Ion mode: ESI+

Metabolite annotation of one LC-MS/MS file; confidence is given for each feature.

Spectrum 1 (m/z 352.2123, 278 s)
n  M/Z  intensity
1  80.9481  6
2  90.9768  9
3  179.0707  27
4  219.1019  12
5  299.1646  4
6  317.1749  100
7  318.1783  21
Likely formula C19H26O5 ([M+NH4]+, ion C19H30NO5+).

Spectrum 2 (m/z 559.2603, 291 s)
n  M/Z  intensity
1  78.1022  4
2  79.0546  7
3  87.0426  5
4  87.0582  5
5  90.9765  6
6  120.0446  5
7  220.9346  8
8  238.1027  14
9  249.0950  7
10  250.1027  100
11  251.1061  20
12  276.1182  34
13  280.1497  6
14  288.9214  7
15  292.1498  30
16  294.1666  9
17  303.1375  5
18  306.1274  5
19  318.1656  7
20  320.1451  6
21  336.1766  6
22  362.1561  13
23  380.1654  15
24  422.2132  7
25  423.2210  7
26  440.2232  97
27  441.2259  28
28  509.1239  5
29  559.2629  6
Fragment formulas: 276.1182 C19H15FN+, 250.1027 C17H13FN+. Likely formula C33H35FN2O5 ([M+H]+, ion C33H36FN2O5+). Likely class: Pyrroles.

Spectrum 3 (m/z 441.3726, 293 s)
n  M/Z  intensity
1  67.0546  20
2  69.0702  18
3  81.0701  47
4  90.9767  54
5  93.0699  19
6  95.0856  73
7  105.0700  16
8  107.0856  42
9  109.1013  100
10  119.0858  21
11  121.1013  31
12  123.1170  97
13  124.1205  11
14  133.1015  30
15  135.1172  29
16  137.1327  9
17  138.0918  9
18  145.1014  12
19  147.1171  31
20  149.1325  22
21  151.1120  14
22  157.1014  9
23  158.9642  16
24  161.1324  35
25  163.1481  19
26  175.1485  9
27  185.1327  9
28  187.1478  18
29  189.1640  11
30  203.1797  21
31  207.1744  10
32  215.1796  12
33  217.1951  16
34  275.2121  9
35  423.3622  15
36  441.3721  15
Likely formula C30H48O2 ([M+H]+, ion C30H49O2+). Likely class: Prenol lipids.
Candidates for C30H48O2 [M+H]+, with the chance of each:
allobetulone, CC1(C)CCC23CCC4(C)C(CCC5C6(C)CCC(=O)C(C)(C)C6CCC54C)C2C1OC3: 0.08
Canophyllal, CC1C(=O)CCC2C1(C)CCC1C2(C)CCC2(C)C3CC(C)(C)CCC3(C=O)CCC12C: 0.06
not listed: 0.86

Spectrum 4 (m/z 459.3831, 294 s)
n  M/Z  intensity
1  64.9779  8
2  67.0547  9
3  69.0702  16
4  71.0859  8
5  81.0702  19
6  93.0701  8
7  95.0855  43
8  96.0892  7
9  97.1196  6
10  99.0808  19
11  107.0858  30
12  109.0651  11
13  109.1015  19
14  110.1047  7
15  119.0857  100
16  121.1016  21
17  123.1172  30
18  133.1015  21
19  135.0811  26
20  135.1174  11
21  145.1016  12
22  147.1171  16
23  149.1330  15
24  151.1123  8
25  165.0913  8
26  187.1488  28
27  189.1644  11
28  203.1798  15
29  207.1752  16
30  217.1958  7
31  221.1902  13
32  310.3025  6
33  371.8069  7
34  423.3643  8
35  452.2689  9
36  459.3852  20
Peaks explained: 119.0857 C9H11+, 95.0855 C7H11+. Ion formula C30H51O3+; adduct and structure open.

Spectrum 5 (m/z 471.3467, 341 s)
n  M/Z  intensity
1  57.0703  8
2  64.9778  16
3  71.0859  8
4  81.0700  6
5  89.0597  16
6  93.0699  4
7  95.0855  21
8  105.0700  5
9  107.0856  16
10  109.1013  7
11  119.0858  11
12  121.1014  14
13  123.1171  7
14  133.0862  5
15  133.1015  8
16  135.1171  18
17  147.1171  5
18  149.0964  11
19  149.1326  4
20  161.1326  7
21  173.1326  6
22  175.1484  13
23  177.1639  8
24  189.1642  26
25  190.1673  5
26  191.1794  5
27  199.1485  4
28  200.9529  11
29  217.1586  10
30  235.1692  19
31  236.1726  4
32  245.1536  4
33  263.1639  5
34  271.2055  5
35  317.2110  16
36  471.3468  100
Fragment formulas: 235.1692 C15H23O2+, 189.1642 C14H21+, 95.0855 C7H11+. Level 3: C30H46O4 | [M+H]+ | enoxolone or isomer | CC1(C(=O)O)CCC2(C)CCC3(C)C(=CC(=O)C4C5(C)CCC(O)C(C)(C)C5CCC43C)C2C1 The isomer CC1(C(=O)O)CCC2(C)CCC3(C)C(=C2C1)CC(=O)C1C2(C)CCC(O)C(C)(C)C2CCC13C fits about as well.

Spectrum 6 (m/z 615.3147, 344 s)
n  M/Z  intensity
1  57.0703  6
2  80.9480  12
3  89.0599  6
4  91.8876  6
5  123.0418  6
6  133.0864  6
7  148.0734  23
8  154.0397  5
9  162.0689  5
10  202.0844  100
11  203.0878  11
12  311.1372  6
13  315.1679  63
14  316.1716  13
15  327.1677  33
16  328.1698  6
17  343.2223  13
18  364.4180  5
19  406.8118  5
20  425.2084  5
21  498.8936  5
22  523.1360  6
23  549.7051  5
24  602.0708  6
Likely formula C33H44N4O6 ([M+Na]+, ion C33H44N4NaO6+). Likely class: Tetrapyrroles and derivatives.
Candidates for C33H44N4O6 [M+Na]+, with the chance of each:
C=CC1=C(C)C(Cc2[nH]c(CC3=C(CCC(=O)O)C(C)C(=CC4NC(=O)C(C)C4CC)N3)c(CCC(=O)O)c2C)NC1=O: 0.14
not listed: 0.86

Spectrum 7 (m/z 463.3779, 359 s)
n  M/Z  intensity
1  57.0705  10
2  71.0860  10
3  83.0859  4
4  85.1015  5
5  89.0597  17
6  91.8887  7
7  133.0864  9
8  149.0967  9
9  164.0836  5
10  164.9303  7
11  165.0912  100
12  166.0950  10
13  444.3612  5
Assigned ions: 165.0912 C10H13O2+, 149.0967 C10H13O+, 85.1015 C6H13+, 83.0859 C6H11+, 71.0860 C5H11+, 57.0705 C4H9+. Likely formula C29H50O4 ([M+H]+, ion C29H51O4+). Likely class: Prenol lipids.
Candidates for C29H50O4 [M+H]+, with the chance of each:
Cc1c(C)c2c(c(C)c1O)CCC(C)(CCCC(C)CCCC(C)(O)CCCC(C)(C)O)O2: 0.30
Cc1c(C)c2c(c(C)c1O)CCC(C)(CCCC(C)CC(O)CC(C)CCCC(C)(C)O)O2: 0.07
CC1=C(C)C(=O)C(CCC(C)(O)CCCC(C)CCCC(C)CCCC(C)CO)=C(C)C1=O: 0.06
Cc1c(C)c2c(c(C)c1O)CC(OO)C(C)(CCCC(C)CCCC(C)CCCC(C)C)O2: 0.06
not listed: 0.51

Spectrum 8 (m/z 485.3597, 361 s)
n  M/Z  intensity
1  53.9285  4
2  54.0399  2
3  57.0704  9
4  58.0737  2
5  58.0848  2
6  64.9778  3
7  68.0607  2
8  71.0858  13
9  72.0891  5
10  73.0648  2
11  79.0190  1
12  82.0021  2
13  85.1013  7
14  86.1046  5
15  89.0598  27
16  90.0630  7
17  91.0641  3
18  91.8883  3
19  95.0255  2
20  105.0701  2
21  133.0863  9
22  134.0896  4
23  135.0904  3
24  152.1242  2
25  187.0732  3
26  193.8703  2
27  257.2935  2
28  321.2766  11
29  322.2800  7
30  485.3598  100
Likely formula C29H50O4 ([M+Na]+, ion C29H50NaO4+). This ion alone may not settle the call.

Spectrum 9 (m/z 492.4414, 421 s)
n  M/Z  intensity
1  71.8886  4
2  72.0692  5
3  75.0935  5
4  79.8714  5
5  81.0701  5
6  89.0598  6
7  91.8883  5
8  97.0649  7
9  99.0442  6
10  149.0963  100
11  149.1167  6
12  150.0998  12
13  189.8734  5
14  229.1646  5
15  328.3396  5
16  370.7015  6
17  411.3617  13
Fragments: 411.3617 C29H47O+, 149.0963 C10H13O+. Ion formula C31H58NO3+; adduct and structure open.

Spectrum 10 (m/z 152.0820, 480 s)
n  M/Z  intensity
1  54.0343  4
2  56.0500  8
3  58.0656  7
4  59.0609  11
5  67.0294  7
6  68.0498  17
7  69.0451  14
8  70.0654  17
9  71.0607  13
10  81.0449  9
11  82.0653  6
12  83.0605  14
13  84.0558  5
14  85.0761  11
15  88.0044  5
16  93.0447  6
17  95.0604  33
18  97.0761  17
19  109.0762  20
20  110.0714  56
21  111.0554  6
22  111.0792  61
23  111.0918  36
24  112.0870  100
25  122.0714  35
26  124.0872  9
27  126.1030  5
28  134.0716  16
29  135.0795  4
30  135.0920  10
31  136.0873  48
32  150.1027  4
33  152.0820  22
Fragment formulas: 122.0714 C6H8N3+, 110.0714 C5H8N3+, 109.0762 C6H9N2+, 95.0604 C5H7N2+. Ion formula C7H10N3O+; adduct and structure open.

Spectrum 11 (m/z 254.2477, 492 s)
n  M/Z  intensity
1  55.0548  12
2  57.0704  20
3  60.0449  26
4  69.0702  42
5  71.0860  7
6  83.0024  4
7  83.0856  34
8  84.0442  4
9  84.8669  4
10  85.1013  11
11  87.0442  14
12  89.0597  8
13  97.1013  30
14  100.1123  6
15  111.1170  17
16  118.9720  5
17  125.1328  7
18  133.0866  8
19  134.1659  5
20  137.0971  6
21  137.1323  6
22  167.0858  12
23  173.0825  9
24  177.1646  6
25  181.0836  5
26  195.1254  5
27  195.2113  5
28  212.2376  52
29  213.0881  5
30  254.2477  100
Ion formula C16H32NO+; adduct and structure open.
Candidates, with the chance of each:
N-[(Z)-tetradec-9-enyl]acetamide, CCCCC=CCCCCCCCCNC(C)=O as [M+H]+: 0.17
N-(3-hydroxytetradecan-2-yl)acetamide, CCCCCCCCCCCC(O)C(C)NC(C)=O as [M+H-H2O]+: 0.11
not listed: 0.72
